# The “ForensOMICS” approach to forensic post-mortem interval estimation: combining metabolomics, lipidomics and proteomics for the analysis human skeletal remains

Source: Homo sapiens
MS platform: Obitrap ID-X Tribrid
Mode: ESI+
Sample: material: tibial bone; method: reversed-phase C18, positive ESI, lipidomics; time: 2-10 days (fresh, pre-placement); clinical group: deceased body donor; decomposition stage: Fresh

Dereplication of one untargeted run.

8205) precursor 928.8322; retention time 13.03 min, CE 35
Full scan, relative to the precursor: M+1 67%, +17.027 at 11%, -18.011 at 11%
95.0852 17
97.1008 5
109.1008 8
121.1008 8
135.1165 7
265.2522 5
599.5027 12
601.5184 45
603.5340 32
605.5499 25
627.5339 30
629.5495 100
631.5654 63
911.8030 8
[M+NH4]+ of TG 56:4, C59H106O6 (rule-based lipid annotation). Only the total of carbons and double bonds is known.
Assigned peaks: m/z 911.8030 C59H107O6+ (NH3 lost) | m/z 631.5654 C41H75O4+ | m/z 629.5495 C41H73O4+ | m/z 627.5339 C41H71O4+ | m/z 605.5499 C39H73O4+ | m/z 603.5340 C39H71O4+ | m/z 601.5184 C39H69O4+ | m/z 599.5027 C39H67O4+ | m/z 265.2522 C18H33O+ | m/z 135.1165 C10H15+ | m/z 121.1008 C9H13+ | m/z 109.1008 C8H13+ | m/z 97.1008 C7H13+ | m/z 95.0852 C7H11+

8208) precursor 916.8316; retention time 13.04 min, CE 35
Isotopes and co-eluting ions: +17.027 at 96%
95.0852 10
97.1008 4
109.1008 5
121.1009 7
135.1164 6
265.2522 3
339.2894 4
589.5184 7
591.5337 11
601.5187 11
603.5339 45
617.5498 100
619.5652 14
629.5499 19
triacylglycerol; TG 55:3; C58H106O6; [M+NH4]+.
Assigned peaks: m/z 629.5499 C41H73O4+ | m/z 619.5652 C40H75O4+ | m/z 617.5498 C40H73O4+ | m/z 603.5339 C39H71O4+ | m/z 601.5187 C39H69O4+ | m/z 591.5337 C38H71O4+ | m/z 589.5184 C38H69O4+ | m/z 135.1164 C10H15+ | m/z 121.1009 C9H13+ | m/z 109.1008 C8H13+ | m/z 97.1008 C7H13+ | m/z 95.0852 C7H11+

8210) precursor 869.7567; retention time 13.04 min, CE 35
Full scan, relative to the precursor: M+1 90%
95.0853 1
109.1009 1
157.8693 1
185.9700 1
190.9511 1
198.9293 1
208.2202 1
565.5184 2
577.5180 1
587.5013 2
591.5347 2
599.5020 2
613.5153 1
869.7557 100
C54H102NaO6+; most likely C54H102O6 as [M+Na]+. No structure assigned. Class: Glycerolipids.
Assigned peaks: m/z 869.7557 C54H102NaO6+ precursor | m/z 613.5153 C38H70NaO4+ | m/z 591.5347 C38H71O4+ | m/z 577.5180 C37H69O4+ | m/z 565.5184 C36H69O4+ | m/z 109.1009 C8H13+ | m/z 95.0853 C7H11+

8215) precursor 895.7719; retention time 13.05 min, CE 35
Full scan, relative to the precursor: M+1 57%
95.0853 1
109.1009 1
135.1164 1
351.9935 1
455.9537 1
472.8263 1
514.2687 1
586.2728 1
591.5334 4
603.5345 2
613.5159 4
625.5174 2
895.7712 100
C56H104NaO6+; most likely C56H104O6 as [M+Na]+. No structure assigned. Class: Glycerolipids.
Assigned peaks: m/z 895.7712 C56H104NaO6+ precursor | m/z 625.5174 C39H70NaO4+ | m/z 603.5345 C39H71O4+ | m/z 591.5334 C38H71O4+ | m/z 135.1164 C10H15+ | m/z 109.1009 C8H13+ | m/z 95.0853 C7H11+

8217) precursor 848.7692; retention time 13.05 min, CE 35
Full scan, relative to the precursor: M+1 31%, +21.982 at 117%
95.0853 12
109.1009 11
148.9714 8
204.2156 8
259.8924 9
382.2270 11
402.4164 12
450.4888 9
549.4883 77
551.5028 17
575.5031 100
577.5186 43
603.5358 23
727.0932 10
Level 3: TG 50:2 | C53H98O6 | [M+NH4]+. Only the total of carbons and double bonds is known.
Assigned peaks: m/z 577.5186 C37H69O4+ | m/z 575.5031 C37H67O4+ | m/z 551.5028 C35H67O4+ | m/z 549.4883 C35H65O4+ | m/z 109.1009 C8H13+ | m/z 95.0853 C7H11+

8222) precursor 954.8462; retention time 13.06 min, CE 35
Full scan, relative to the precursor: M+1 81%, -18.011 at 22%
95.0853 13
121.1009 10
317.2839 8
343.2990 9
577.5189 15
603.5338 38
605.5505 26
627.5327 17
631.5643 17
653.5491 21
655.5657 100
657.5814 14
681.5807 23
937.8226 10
triacylglycerol; TG 58:5; C61H108O6; [M+NH4]+.
Assigned peaks: m/z 937.8226 C61H109O6+ (NH3 lost) | m/z 681.5807 C45H77O4+ | m/z 657.5814 C43H77O4+ | m/z 655.5657 C43H75O4+ | m/z 653.5491 C43H73O4+ | m/z 631.5643 C41H75O4+ | m/z 627.5327 C41H71O4+ | m/z 605.5505 C39H73O4+ | m/z 603.5338 C39H71O4+ | m/z 577.5189 C37H69O4+ | m/z 343.2990 C24H39O+ | m/z 317.2839 C22H37O+ | m/z 121.1009 C9H13+ | m/z 95.0853 C7H11+

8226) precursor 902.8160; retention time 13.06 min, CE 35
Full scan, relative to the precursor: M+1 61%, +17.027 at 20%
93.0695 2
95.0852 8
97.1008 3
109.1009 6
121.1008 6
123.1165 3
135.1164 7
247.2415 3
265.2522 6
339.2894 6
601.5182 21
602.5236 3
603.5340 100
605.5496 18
[M+NH4]+ of TG 54:3, C57H104O6 (rule-based lipid annotation). Sum composition; the individual chains are not resolved.
Assigned peaks: m/z 605.5496 C39H73O4+ | m/z 603.5340 C39H71O4+ | m/z 601.5182 C39H69O4+ | m/z 339.2894 C21H39O3+ | m/z 265.2522 C18H33O+ | m/z 135.1164 C10H15+ | m/z 121.1008 C9H13+ | m/z 109.1009 C8H13+ | m/z 95.0852 C7H11+

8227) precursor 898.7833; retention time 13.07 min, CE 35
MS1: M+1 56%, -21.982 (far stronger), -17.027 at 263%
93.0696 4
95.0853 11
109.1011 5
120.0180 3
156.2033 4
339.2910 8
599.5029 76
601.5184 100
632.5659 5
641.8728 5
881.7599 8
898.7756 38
The ion is C55H105NNaO6+. This ion alone may not settle the call.
Assigned peaks: m/z 898.7756 C55H105NNaO6+ precursor | m/z 601.5184 C39H69O4+ | m/z 109.1011 C8H13+ | m/z 95.0853 C7H11+ | m/z 93.0696 C7H9+

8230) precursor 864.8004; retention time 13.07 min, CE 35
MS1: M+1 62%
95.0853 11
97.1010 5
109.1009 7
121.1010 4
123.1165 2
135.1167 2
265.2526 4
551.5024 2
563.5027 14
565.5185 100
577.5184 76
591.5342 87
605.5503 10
Lipid: TG 51:1 (C54H102O6, [M+NH4]+).
Assigned peaks: m/z 605.5503 C39H73O4+ | m/z 591.5342 C38H71O4+ | m/z 577.5184 C37H69O4+ | m/z 565.5185 C36H69O4+ | m/z 563.5027 C36H67O4+ | m/z 109.1009 C8H13+ | m/z 97.1010 C7H13+ | m/z 95.0853 C7H11+

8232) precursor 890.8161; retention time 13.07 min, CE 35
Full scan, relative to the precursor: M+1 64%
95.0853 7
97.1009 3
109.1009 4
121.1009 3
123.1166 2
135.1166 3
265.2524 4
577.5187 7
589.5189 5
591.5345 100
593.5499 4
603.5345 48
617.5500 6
Level 3: TG 53:2 | C56H104O6 | [M+NH4]+.
Assigned peaks: m/z 617.5500 C40H73O4+ | m/z 603.5345 C39H71O4+ | m/z 591.5345 C38H71O4+ | m/z 589.5189 C38H69O4+ | m/z 577.5187 C37H69O4+ | m/z 265.2524 C18H33O+ | m/z 109.1009 C8H13+ | m/z 95.0853 C7H11+

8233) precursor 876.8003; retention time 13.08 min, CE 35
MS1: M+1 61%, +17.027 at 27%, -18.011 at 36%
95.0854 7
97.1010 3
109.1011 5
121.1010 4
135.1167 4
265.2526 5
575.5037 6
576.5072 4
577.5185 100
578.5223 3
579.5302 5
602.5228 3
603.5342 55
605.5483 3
[M+NH4]+ of TG 52:2, C55H102O6 (rule-based lipid annotation).
Assigned peaks: m/z 603.5342 C39H71O4+ | m/z 577.5185 C37H69O4+ | m/z 575.5037 C37H67O4+ | m/z 265.2526 C18H33O+ | m/z 109.1011 C8H13+ | m/z 95.0854 C7H11+

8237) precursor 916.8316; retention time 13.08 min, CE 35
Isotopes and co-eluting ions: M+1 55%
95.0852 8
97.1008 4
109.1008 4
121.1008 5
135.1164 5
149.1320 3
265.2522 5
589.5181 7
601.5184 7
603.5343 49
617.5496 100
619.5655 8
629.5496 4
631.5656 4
Lipid: TG 55:3 (C58H106O6, [M+NH4]+).
Assigned peaks: m/z 619.5655 C40H75O4+ | m/z 617.5496 C40H73O4+ | m/z 603.5343 C39H71O4+ | m/z 601.5184 C39H69O4+ | m/z 589.5181 C38H69O4+ | m/z 265.2522 C18H33O+ | m/z 135.1164 C10H15+ | m/z 121.1008 C9H13+ | m/z 109.1008 C8H13+ | m/z 95.0852 C7H11+

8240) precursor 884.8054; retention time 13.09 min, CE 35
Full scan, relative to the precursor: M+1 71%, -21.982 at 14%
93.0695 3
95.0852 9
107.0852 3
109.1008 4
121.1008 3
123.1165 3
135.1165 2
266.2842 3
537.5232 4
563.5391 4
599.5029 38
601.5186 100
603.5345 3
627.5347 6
C57H106NO5+; most likely C57H102O5 as [M+NH4]+. No structure assigned. Class: Glycerolipids.
Assigned peaks: m/z 627.5347 C41H71O4+ | m/z 601.5186 C39H69O4+ | m/z 599.5029 C39H67O4+ | m/z 95.0852 C7H11+

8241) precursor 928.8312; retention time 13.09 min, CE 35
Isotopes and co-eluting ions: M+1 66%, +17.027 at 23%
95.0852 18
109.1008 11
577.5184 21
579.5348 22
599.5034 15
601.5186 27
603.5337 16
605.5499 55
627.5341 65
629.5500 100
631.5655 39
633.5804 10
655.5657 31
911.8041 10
Level 3: TG 56:4 | C59H106O6 | [M+NH4]+. Sum composition; the individual chains are not resolved.
Assigned peaks: m/z 911.8041 C59H107O6+ (NH3 lost) | m/z 655.5657 C43H75O4+ | m/z 633.5804 C41H77O4+ | m/z 631.5655 C41H75O4+ | m/z 629.5500 C41H73O4+ | m/z 627.5341 C41H71O4+ | m/z 605.5499 C39H73O4+ | m/z 603.5337 C39H71O4+ | m/z 601.5186 C39H69O4+ | m/z 599.5034 C39H67O4+ | m/z 579.5348 C37H71O4+ | m/z 577.5184 C37H69O4+ | m/z 109.1008 C8H13+ | m/z 95.0852 C7H11+

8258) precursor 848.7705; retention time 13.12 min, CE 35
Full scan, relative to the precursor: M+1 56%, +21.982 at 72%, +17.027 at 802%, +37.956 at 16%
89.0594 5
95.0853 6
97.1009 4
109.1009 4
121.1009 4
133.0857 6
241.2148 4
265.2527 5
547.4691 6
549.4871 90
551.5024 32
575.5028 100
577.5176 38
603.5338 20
Level 3: TG 50:2 | C53H98O6 | [M+NH4]+.
Assigned peaks: m/z 603.5338 C39H71O4+ | m/z 577.5176 C37H69O4+ | m/z 575.5028 C37H67O4+ | m/z 551.5024 C35H67O4+ | m/z 549.4871 C35H65O4+ | m/z 547.4691 C35H63O4+ | m/z 265.2527 C18H33O+ | m/z 97.1009 C7H13+ | m/z 95.0853 C7H11+

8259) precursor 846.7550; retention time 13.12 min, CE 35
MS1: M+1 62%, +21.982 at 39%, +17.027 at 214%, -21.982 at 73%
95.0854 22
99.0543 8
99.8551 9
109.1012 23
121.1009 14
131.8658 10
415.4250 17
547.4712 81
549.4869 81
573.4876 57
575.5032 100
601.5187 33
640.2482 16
Lipid: TG 50:3 (C53H96O6, [M+NH4]+).
Assigned peaks: m/z 601.5187 C39H69O4+ | m/z 575.5032 C37H67O4+ | m/z 573.4876 C37H65O4+ | m/z 549.4869 C35H65O4+ | m/z 547.4712 C35H63O4+ | m/z 121.1009 C9H13+ | m/z 109.1012 C8H13+ | m/z 95.0854 C7H11+

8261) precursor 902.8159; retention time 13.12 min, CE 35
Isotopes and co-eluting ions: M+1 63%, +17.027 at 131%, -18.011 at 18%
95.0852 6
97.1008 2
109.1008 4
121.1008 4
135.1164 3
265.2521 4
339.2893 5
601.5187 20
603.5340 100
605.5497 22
triacylglycerol; TG 54:3; C57H104O6; [M+NH4]+.
Assigned peaks: m/z 605.5497 C39H73O4+ | m/z 603.5340 C39H71O4+ | m/z 601.5187 C39H69O4+ | m/z 339.2893 C21H39O3+ | m/z 95.0852 C7H11+

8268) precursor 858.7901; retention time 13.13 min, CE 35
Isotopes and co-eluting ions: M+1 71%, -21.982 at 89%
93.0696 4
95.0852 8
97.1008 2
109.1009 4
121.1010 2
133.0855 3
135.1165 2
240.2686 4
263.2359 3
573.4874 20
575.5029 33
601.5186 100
C55H104NO5+; most likely C55H100O5 as [M+NH4]+. No structure assigned. Class: Glycerolipids.
Assigned peaks: m/z 601.5186 C39H69O4+ | m/z 575.5029 C37H67O4+ | m/z 573.4874 C37H65O4+ | m/z 240.2686 C16H34N+ | m/z 109.1009 C8H13+ | m/z 95.0852 C7H11+

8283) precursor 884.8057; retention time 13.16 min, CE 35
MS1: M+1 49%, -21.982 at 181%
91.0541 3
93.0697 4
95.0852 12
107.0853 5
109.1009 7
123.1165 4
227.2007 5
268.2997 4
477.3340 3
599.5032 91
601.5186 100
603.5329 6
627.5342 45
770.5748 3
C57H106NO5+; most likely C57H102O5 as [M+NH4]+. No structure assigned. Class: Glycerolipids.
Assigned peaks: m/z 627.5342 C41H71O4+ | m/z 603.5329 C39H71O4+ | m/z 601.5186 C39H69O4+ | m/z 599.5032 C39H67O4+ | m/z 268.2997 C18H38N+ | m/z 227.2007 C14H27O2+ | m/z 109.1009 C8H13+ | m/z 107.0853 C8H11+ | m/z 95.0852 C7H11+ | m/z 93.0697 C7H9+

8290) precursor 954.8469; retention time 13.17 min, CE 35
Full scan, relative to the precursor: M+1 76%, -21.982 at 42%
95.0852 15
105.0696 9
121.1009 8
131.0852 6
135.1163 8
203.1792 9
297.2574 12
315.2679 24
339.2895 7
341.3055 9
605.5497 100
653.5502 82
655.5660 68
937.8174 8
Lipid: TG 58:5 (C61H108O6, [M+NH4]+).
Assigned peaks: m/z 937.8174 C61H109O6+ (NH3 lost) | m/z 655.5660 C43H75O4+ | m/z 653.5502 C43H73O4+ | m/z 605.5497 C39H73O4+ | m/z 339.2895 C21H39O3+ | m/z 315.2679 C22H35O+ | m/z 297.2574 C22H33+ | m/z 203.1792 C15H23+ | m/z 135.1163 C10H15+ | m/z 131.0852 C10H11+ | m/z 121.1009 C9H13+ | m/z 105.0696 C8H9+ | m/z 95.0852 C7H11+

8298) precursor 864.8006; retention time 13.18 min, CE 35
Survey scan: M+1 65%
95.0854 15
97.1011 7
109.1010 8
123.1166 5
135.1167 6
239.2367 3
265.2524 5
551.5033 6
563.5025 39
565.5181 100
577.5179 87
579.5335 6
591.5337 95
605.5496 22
triacylglycerol; TG 51:1; C54H102O6; [M+NH4]+.
Assigned peaks: m/z 605.5496 C39H73O4+ | m/z 591.5337 C38H71O4+ | m/z 579.5335 C37H71O4+ | m/z 577.5179 C37H69O4+ | m/z 565.5181 C36H69O4+ | m/z 563.5025 C36H67O4+ | m/z 551.5033 C35H67O4+ | m/z 265.2524 C18H33O+ | m/z 135.1167 C10H15+ | m/z 123.1166 C9H15+ | m/z 109.1010 C8H13+ | m/z 97.1011 C7H13+ | m/z 95.0854 C7H11+

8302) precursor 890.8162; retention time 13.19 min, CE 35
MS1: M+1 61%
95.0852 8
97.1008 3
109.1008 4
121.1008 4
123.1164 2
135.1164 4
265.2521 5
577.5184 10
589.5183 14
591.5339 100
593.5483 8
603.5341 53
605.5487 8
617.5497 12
[M+NH4]+ of TG 53:2, C56H104O6 (rule-based lipid annotation).
Assigned peaks: m/z 617.5497 C40H73O4+ | m/z 605.5487 C39H73O4+ | m/z 603.5341 C39H71O4+ | m/z 593.5483 C38H73O4+ | m/z 591.5339 C38H71O4+ | m/z 589.5183 C38H69O4+ | m/z 577.5184 C37H69O4+ | m/z 265.2521 C18H33O+ | m/z 121.1008 C9H13+ | m/z 109.1008 C8H13+ | m/z 95.0852 C7H11+

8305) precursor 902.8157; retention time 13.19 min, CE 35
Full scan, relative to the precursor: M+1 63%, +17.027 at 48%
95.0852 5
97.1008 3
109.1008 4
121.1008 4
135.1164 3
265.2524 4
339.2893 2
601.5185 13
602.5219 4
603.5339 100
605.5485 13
Level 3: TG 54:3 | C57H104O6 | [M+NH4]+. Sum composition; the individual chains are not resolved.
Assigned peaks: m/z 605.5485 C39H73O4+ | m/z 603.5339 C39H71O4+ | m/z 601.5185 C39H69O4+ | m/z 265.2524 C18H33O+ | m/z 95.0852 C7H11+

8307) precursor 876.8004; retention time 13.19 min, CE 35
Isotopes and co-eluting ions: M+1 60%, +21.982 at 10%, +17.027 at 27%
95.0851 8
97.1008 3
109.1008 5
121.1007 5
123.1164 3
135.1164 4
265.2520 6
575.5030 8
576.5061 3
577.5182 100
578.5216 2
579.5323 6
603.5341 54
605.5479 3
[M+NH4]+ of TG 52:2, C55H102O6 (rule-based lipid annotation).
Assigned peaks: m/z 603.5341 C39H71O4+ | m/z 579.5323 C37H71O4+ | m/z 577.5182 C37H69O4+ | m/z 575.5030 C37H67O4+ | m/z 265.2520 C18H33O+ | m/z 121.1007 C9H13+ | m/z 109.1008 C8H13+ | m/z 95.0851 C7H11+

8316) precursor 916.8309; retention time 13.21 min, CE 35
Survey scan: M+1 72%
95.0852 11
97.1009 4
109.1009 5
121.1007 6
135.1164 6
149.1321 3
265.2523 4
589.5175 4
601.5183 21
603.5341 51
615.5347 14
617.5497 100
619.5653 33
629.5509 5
Level 3: TG 55:3 | C58H106O6 | [M+NH4]+.
Assigned peaks: m/z 629.5509 C41H73O4+ | m/z 619.5653 C40H75O4+ | m/z 617.5497 C40H73O4+ | m/z 615.5347 C40H71O4+ | m/z 603.5341 C39H71O4+ | m/z 601.5183 C39H69O4+ | m/z 135.1164 C10H15+ | m/z 121.1007 C9H13+ | m/z 109.1009 C8H13+ | m/z 97.1009 C7H13+ | m/z 95.0852 C7H11+

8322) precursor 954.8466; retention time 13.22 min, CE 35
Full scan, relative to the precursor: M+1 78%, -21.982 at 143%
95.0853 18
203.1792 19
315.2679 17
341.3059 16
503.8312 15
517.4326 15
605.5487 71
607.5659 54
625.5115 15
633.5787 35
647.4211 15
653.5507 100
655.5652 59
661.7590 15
C61H112NO6+; most likely C61H108O6 as [M+NH4]+. No structure assigned. Class: Glycerolipids.
Assigned peaks: m/z 661.7590 C47H97+ | m/z 655.5652 C43H75O4+ | m/z 653.5507 C43H73O4+ | m/z 633.5787 C41H77O4+ | m/z 607.5659 C39H75O4+ | m/z 605.5487 C39H73O4+ | m/z 341.3059 C24H39N+• | m/z 315.2679 C22H35O+ | m/z 203.1792 C15H23+ | m/z 95.0853 C7H11+

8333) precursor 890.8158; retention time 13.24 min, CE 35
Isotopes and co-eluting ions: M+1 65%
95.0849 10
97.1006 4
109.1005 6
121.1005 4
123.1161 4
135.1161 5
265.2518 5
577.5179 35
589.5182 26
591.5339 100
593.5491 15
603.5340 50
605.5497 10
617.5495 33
[M+NH4]+ of TG 53:2, C56H104O6 (rule-based lipid annotation).
Assigned peaks: m/z 617.5495 C40H73O4+ | m/z 605.5497 C39H73O4+ | m/z 603.5340 C39H71O4+ | m/z 593.5491 C38H73O4+ | m/z 591.5339 C38H71O4+ | m/z 589.5182 C38H69O4+ | m/z 577.5179 C37H69O4+ | m/z 265.2518 C18H33O+ | m/z 135.1161 C10H15+ | m/z 121.1005 C9H13+ | m/z 109.1005 C8H13+ | m/z 97.1006 C7H13+ | m/z 95.0849 C7H11+

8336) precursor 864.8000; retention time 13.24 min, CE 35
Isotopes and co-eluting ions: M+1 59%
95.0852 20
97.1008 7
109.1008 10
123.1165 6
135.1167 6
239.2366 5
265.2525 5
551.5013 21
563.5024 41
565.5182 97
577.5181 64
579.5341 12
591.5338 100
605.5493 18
Level 3: TG 51:1 | C54H102O6 | [M+NH4]+.
Assigned peaks: m/z 605.5493 C39H73O4+ | m/z 591.5338 C38H71O4+ | m/z 579.5341 C37H71O4+ | m/z 577.5181 C37H69O4+ | m/z 565.5182 C36H69O4+ | m/z 563.5024 C36H67O4+ | m/z 551.5013 C35H67O4+ | m/z 265.2525 C18H33O+ | m/z 239.2366 C16H31O+ | m/z 135.1167 C10H15+ | m/z 123.1165 C9H15+ | m/z 109.1008 C8H13+ | m/z 97.1008 C7H13+ | m/z 95.0852 C7H11+

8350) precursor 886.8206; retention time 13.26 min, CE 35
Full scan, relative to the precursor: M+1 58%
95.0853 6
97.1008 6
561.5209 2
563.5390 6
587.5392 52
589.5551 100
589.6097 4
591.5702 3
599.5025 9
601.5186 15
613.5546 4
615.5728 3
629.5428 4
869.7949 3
Best ion formula, uncertain: C57H108NO5+.
Assigned peaks: m/z 601.5186 C39H69O4+ | m/z 589.5551 C39H73O3+ | m/z 587.5392 C39H71O3+ | m/z 563.5390 C37H71O3+ | m/z 97.1008 C7H13+ | m/z 95.0853 C7H11+

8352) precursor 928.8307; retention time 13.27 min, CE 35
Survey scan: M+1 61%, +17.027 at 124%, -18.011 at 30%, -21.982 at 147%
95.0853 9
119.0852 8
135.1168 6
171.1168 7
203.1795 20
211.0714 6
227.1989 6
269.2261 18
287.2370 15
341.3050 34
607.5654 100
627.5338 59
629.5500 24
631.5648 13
C59H110NO6+; most likely C59H106O6 as [M+NH4]+. No structure assigned. Class: Glycerolipids.
Assigned peaks: m/z 631.5648 C41H75O4+ | m/z 629.5500 C41H73O4+ | m/z 627.5338 C41H71O4+ | m/z 607.5654 C39H75O4+ | m/z 341.3050 C21H41O3+ | m/z 287.2370 C20H31O+ | m/z 269.2261 C20H29+ | m/z 203.1795 C15H23+ | m/z 171.1168 C13H15+ | m/z 135.1168 C10H15+ | m/z 119.0852 C9H11+ | m/z 95.0853 C7H11+
